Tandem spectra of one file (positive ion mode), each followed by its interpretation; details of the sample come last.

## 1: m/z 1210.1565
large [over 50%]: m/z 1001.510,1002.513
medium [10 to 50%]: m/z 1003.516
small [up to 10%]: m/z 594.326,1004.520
Not annotated. Observed at 5.1 min.

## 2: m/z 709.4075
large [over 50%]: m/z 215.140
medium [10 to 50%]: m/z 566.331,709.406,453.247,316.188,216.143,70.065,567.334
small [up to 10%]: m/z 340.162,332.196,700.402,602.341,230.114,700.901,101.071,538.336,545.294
Unassigned. Observed at 5.1 min.

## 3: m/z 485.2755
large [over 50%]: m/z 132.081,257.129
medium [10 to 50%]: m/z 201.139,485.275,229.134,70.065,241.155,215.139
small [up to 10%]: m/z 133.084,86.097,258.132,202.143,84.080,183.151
The ion is C26H37N4O5+. Class: Carboxylic acids and derivatives. Observed at 5.1 min.
Fragment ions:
- 485.275 C26H37N4O5+ (precursor)
- 257.129 C15H17N2O2+
- 241.155 C12H21N2O3+
- 229.134 C14H17N2O+
- 215.139 C10H19N2O3+
- 201.139 C13H17N2+
- 132.081 C9H10N+
- 86.097 C5H12N+
- 84.080 C5H10N+
- 70.065 C4H8N+

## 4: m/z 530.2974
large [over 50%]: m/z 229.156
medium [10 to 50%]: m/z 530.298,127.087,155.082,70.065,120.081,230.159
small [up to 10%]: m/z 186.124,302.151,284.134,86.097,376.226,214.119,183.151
Likely formula C27H39N5O6 ([M+H]+, ion C27H40N5O6+). Class: Polypeptides. Observed at 5.1 min.
Fragment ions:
- 530.298 C27H40N5O6+ (precursor)
- 376.226 C25H30NO2+
- 229.156 C11H21N2O3+
- 214.119 C9H16N3O3+
- 186.124 C8H16N3O2+
- 155.082 C7H11N2O2+
- 127.087 C6H11N2O+
- 120.081 C8H10N+
- 86.097 C5H12N+
- 70.065 C4H8N+
Possible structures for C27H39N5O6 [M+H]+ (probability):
- CCC(C)C(NC(=O)C1CCCN1C(=O)C(Cc1ccccc1)NC(=O)C1CCCN1C(=O)CN)C(=O)O 49%
- CC(C)CC(NC(=O)C1CCCN1C(=O)C(Cc1ccccc1)NC(=O)C1CCCN1C(=O)CN)C(=O)O 21%
- other 30%

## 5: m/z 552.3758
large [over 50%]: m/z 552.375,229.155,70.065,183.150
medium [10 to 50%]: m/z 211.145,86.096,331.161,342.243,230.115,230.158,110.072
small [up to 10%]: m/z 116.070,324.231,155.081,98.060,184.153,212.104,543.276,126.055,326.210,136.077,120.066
Likely formula C28H49N5O6 ([M+H]+, ion C28H50N5O6+). Class: Carboxylic acids and derivatives. Observed at 5.2 min.
Fragment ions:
- 552.375 C28H50N5O6+ (precursor)
- 342.243 C22H32NO2+
- 331.161 C13H23N4O6+
- 324.231 C19H32O4+•
- 229.155 C11H21N2O3+
- 211.145 C11H19N2O2+
- 155.081 C7H11N2O2+
- 136.077 C8H10NO+
- 126.055 C6H8NO2+
- 120.066 C4H10NO3+
- 116.070 C5H10NO2+
- 110.072 C5H8N3+
- 98.060 C5H8NO+
- 86.096 C5H12N+
- 70.065 C4H8N+
Possible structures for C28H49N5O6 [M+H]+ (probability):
- CC(C)CC(N)C(=O)N1CCCC1C(=O)NC(CC(C)C)C(=O)N1CCCC1C(=O)NC(CC(C)C)C(=O)O 23%
- CCC(C)C(N)C(=O)N1CCCC1C(=O)NC(C(=O)N1CCCC1C(=O)NC(C(=O)O)C(C)CC)C(C)CC (in silico) 8%
- other 69%

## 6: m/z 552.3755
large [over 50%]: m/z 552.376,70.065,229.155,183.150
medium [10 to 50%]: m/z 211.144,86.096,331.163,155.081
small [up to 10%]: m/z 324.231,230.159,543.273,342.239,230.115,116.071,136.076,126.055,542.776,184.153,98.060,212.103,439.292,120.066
Likely formula C28H49N5O6 ([M+H]+, ion C28H50N5O6+). Class: Carboxylic acids and derivatives. Observed at 5.2 min.
Fragment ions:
- 552.376 C28H50N5O6+ (precursor)
- 439.292 C22H39N4O5+
- 342.239 C17H32N3O4+
- 331.163 C13H23N4O6+
- 324.231 C19H32O4+•
- 229.155 C11H21N2O3+
- 212.103 C9H14N3O3+
- 211.144 C11H19N2O2+
- 155.081 C7H11N2O2+
- 136.076 C8H10NO+
- 126.055 C6H8NO2+
- 120.066 C4H10NO3+
- 116.071 C5H10NO2+
- 98.060 C5H8NO+
- 86.096 C5H12N+
- 70.065 C4H8N+
Possible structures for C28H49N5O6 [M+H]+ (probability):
- CC(C)CC(N)C(=O)N1CCCC1C(=O)NC(CC(C)C)C(=O)N1CCCC1C(=O)NC(CC(C)C)C(=O)O 23%
- CCC(C)C(N)C(=O)N1CCCC1C(=O)NC(C(=O)N1CCCC1C(=O)NC(C(=O)O)C(C)CC)C(C)CC (in silico) 8%
- other 69%

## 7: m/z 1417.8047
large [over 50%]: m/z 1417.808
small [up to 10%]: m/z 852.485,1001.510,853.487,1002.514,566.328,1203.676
No confident match or formula. Observed at 5.2 min.

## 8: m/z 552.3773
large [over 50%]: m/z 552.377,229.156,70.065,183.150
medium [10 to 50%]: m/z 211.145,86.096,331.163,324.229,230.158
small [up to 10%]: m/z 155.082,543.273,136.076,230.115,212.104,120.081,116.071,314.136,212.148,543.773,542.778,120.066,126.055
Likely formula C28H49N5O6 ([M+H]+, ion C28H50N5O6+). Class: Carboxylic acids and derivatives. Observed at 5.2 min.
Fragment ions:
- 552.377 C28H50N5O6+ (precursor)
- 331.163 C13H23N4O6+
- 229.156 C11H21N2O3+
- 212.104 C9H14N3O3+
- 211.145 C11H19N2O2+
- 155.082 C7H11N2O2+
- 136.076 C8H10NO+
- 126.055 C6H8NO2+
- 120.081 C8H10N+
- 120.066 C4H10NO3+
- 116.071 C5H10NO2+
- 86.096 C5H12N+
- 70.065 C4H8N+
Possible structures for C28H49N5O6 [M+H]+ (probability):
- CC(C)CC(N)C(=O)N1CCCC1C(=O)NC(CC(C)C)C(=O)N1CCCC1C(=O)NC(CC(C)C)C(=O)O 23%
- CCC(C)C(N)C(=O)N1CCCC1C(=O)NC(C(=O)N1CCCC1C(=O)NC(C(=O)O)C(C)CC)C(C)CC (in silico) 8%
- other 69%

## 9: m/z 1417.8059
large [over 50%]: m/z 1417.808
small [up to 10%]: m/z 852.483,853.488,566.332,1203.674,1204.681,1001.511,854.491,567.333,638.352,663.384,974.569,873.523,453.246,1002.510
No annotation. Observed at 5.2 min.

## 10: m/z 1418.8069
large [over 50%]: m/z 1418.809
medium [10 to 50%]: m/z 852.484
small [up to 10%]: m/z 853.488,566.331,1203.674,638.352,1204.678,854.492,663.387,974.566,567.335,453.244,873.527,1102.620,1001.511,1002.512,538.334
No confident match or formula. Observed at 5.2 min.

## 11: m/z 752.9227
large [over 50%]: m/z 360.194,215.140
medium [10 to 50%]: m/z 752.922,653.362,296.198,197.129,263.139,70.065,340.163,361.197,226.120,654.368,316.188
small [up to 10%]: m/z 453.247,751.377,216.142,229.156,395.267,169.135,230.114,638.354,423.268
Unassigned. Observed at 5.3 min.

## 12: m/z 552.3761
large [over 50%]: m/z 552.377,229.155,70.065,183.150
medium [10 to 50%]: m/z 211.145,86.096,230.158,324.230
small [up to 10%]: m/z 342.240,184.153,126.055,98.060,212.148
Likely formula C28H49N5O6 ([M+H]+, ion C28H50N5O6+). Class: Carboxylic acids and derivatives. Observed at 5.3 min.
Fragment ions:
- 552.377 C28H50N5O6+ (precursor)
- 342.240 C17H32N3O4+
- 229.155 C11H21N2O3+
- 211.145 C11H19N2O2+
- 126.055 C6H8NO2+
- 98.060 C5H8NO+
- 86.096 C5H12N+
- 70.065 C4H8N+
Possible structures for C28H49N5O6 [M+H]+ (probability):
- CC(C)CC(N)C(=O)N1CCCC1C(=O)NC(CC(C)C)C(=O)N1CCCC1C(=O)NC(CC(C)C)C(=O)O 23%
- CCC(C)C(N)C(=O)N1CCCC1C(=O)NC(C(=O)N1CCCC1C(=O)NC(C(=O)O)C(C)CC)C(C)CC (in silico) 8%
- other 69%

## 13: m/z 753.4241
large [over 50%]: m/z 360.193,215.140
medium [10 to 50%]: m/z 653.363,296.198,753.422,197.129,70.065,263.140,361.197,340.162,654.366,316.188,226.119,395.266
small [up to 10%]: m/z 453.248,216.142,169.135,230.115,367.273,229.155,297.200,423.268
No annotation. Observed at 5.3 min.

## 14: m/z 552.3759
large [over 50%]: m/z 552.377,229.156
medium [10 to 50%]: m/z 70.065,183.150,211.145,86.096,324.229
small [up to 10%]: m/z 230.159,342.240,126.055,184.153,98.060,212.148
Likely formula C28H49N5O6 ([M+H]+, ion C28H50N5O6+). Class: Carboxylic acids and derivatives. Observed at 5.3 min.
Fragment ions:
- 552.377 C28H50N5O6+ (precursor)
- 342.240 C17H32N3O4+
- 229.156 C11H21N2O3+
- 211.145 C11H19N2O2+
- 126.055 C6H8NO2+
- 98.060 C5H8NO+
- 86.096 C5H12N+
- 70.065 C4H8N+
Possible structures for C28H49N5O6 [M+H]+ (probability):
- CC(C)CC(N)C(=O)N1CCCC1C(=O)NC(CC(C)C)C(=O)N1CCCC1C(=O)NC(CC(C)C)C(=O)O 23%
- CCC(C)C(N)C(=O)N1CCCC1C(=O)NC(C(=O)N1CCCC1C(=O)NC(C(=O)O)C(C)CC)C(C)CC (in silico) 8%
- other 69%

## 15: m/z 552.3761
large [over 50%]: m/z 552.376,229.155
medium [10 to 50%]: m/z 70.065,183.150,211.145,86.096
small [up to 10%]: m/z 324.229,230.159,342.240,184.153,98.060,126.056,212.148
Likely formula C28H49N5O6 ([M+H]+, ion C28H50N5O6+). Class: Carboxylic acids and derivatives. Observed at 5.4 min.
Fragment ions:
- 552.376 C28H50N5O6+ (precursor)
- 324.229 C17H30N3O3+
- 229.155 C11H21N2O3+
- 211.145 C11H19N2O2+
- 126.056 C6H8NO2+
- 98.060 C5H8NO+
- 86.096 C5H12N+
- 70.065 C4H8N+
Possible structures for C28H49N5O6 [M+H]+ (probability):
- CC(C)CC(N)C(=O)N1CCCC1C(=O)NC(CC(C)C)C(=O)N1CCCC1C(=O)NC(CC(C)C)C(=O)O 23%
- CCC(C)C(N)C(=O)N1CCCC1C(=O)NC(C(=O)N1CCCC1C(=O)NC(C(=O)O)C(C)CC)C(C)CC (in silico) 8%
- other 69%

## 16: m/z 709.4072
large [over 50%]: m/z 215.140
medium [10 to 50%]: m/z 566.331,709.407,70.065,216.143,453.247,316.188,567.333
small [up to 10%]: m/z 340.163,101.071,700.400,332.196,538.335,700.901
No confident match or formula. Observed at 5.4 min.

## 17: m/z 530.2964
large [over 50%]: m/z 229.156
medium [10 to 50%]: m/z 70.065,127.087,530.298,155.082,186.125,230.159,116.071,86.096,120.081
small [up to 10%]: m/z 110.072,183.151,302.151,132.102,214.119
Likely formula C27H39N5O6 ([M+H]+, ion C27H40N5O6+). Class: Polypeptides. Observed at 5.4 min.
Fragment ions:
- 530.298 C27H40N5O6+ (precursor)
- 302.151 C16H20N3O3+
- 229.156 C11H21N2O3+
- 214.119 C9H16N3O3+
- 186.125 C8H16N3O2+
- 155.082 C7H11N2O2+
- 132.102 C6H14NO2+
- 127.087 C6H11N2O+
- 120.081 C8H10N+
- 116.071 C5H10NO2+
- 110.072 C5H8N3+
- 86.096 C5H12N+
- 70.065 C4H8N+
Possible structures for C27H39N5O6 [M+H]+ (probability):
- CCC(C)C(NC(=O)C1CCCN1C(=O)C(Cc1ccccc1)NC(=O)C1CCCN1C(=O)CN)C(=O)O 49%
- CC(C)CC(NC(=O)C1CCCN1C(=O)C(Cc1ccccc1)NC(=O)C1CCCN1C(=O)CN)C(=O)O 21%
- other 30%

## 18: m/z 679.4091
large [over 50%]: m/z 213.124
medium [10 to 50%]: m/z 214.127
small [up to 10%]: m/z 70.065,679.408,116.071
Unknown. Observed at 5.4 min.

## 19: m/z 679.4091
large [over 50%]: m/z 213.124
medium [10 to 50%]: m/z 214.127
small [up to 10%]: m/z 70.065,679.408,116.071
Unassigned. Observed at 5.5 min.

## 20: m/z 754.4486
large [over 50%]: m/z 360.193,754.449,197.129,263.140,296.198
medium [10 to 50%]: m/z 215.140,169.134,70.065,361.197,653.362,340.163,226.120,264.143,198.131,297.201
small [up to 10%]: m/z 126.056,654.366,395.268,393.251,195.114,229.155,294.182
Likely formula C39H59N7O8 ([M+H]+, ion C39H60N7O8+). Class: Polypeptides. Observed at 5.5 min.
Fragment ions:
- 754.449 C39H60N7O8+ (precursor)
- 653.362 C34H49N6O7+
- 395.268 C25H35N2O2+
- 393.251 C20H33N4O4+
- 294.182 C15H24N3O3+
- 263.140 C17H17N3+•
- 229.155 C11H21N2O3+
- 226.120 C10H16N3O3+
- 215.140 C10H19N2O3+
- 197.129 C10H17N2O2+
- 169.134 C9H17N2O+
- 126.056 C6H8NO2+
- 70.065 C4H8N+
Possible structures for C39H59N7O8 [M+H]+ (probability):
- CC(C)C(N)C(=O)N1CCCC1C(=O)NC(C(=O)NC(C(=O)N1CCCC1C(=O)N1CCCC1C(=O)NC(Cc1ccccc1)C(=O)O)C(C)C)C(C)C (in silico) 12%
- other 88%

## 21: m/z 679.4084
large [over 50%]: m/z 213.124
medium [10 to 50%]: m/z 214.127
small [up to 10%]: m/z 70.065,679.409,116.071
Not annotated. Observed at 5.5 min.

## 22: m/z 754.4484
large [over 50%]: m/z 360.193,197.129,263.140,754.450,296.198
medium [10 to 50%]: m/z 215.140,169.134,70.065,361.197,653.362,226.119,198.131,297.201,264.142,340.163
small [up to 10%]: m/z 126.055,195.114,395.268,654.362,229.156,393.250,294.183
Likely formula C39H59N7O8 ([M+H]+, ion C39H60N7O8+). Class: Polypeptides. Observed at 5.5 min.
Fragment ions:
- 754.450 C39H60N7O8+ (precursor)
- 340.163 C14H22N5O5+
- 263.140 C14H19N2O3+
- 226.119 C10H16N3O3+
- 215.140 C10H19N2O3+
- 197.129 C10H17N2O2+
- 169.134 C9H17N2O+
- 126.055 C6H8NO2+
- 70.065 C4H8N+
Possible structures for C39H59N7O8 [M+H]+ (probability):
- CC(C)C(N)C(=O)N1CCCC1C(=O)NC(C(=O)NC(C(=O)N1CCCC1C(=O)N1CCCC1C(=O)NC(Cc1ccccc1)C(=O)O)C(C)C)C(C)C (in silico) 12%
- other 88%

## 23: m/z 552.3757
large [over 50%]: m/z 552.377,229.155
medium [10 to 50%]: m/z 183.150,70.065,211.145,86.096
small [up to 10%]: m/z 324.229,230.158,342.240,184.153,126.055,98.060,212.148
Likely formula C28H49N5O6 ([M+H]+, ion C28H50N5O6+). Class: Carboxylic acids and derivatives. Observed at 5.6 min.
Fragment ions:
- 552.377 C28H50N5O6+ (precursor)
- 342.240 C17H32N3O4+
- 324.229 C17H30N3O3+
- 229.155 C11H21N2O3+
- 211.145 C11H19N2O2+
- 126.055 C6H8NO2+
- 98.060 C5H8NO+
- 86.096 C5H12N+
- 70.065 C4H8N+
Possible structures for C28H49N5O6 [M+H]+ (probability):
- CC(C)CC(N)C(=O)N1CCCC1C(=O)NC(CC(C)C)C(=O)N1CCCC1C(=O)NC(CC(C)C)C(=O)O 23%
- CCC(C)C(N)C(=O)N1CCCC1C(=O)NC(C(=O)N1CCCC1C(=O)NC(C(=O)O)C(C)CC)C(C)CC (in silico) 8%
- other 69%

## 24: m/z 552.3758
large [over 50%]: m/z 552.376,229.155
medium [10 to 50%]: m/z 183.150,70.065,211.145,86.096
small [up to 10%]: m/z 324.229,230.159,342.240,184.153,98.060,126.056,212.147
Likely formula C28H49N5O6 ([M+H]+, ion C28H50N5O6+). Class: Carboxylic acids and derivatives. Observed at 5.6 min.
Fragment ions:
- 552.376 C28H50N5O6+ (precursor)
- 342.240 C17H32N3O4+
- 324.229 C17H30N3O3+
- 229.155 C11H21N2O3+
- 211.145 C11H19N2O2+
- 126.056 C6H8NO2+
- 98.060 C5H8NO+
- 86.096 C5H12N+
- 70.065 C4H8N+
Possible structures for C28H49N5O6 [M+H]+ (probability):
- CC(C)CC(N)C(=O)N1CCCC1C(=O)NC(CC(C)C)C(=O)N1CCCC1C(=O)NC(CC(C)C)C(=O)O 31%
- CCC(C)C(N)C(=O)N1CCCC1C(=O)NC(C(=O)N1CCCC1C(=O)NC(C(=O)O)C(C)CC)C(C)CC (in silico) 10%
- other 59%

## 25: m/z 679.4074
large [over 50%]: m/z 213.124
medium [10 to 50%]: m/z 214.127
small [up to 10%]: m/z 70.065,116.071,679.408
No confident match or formula. Observed at 5.7 min.

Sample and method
Organism or sample type: Burkholderia
MS platform: impact
Sample metadata: medium: LB; strain: Burkholderia ambifaria H14274; time: 48 h; extract: solid-phase extraction
Dataset: Burkholderia trimethoprim LB
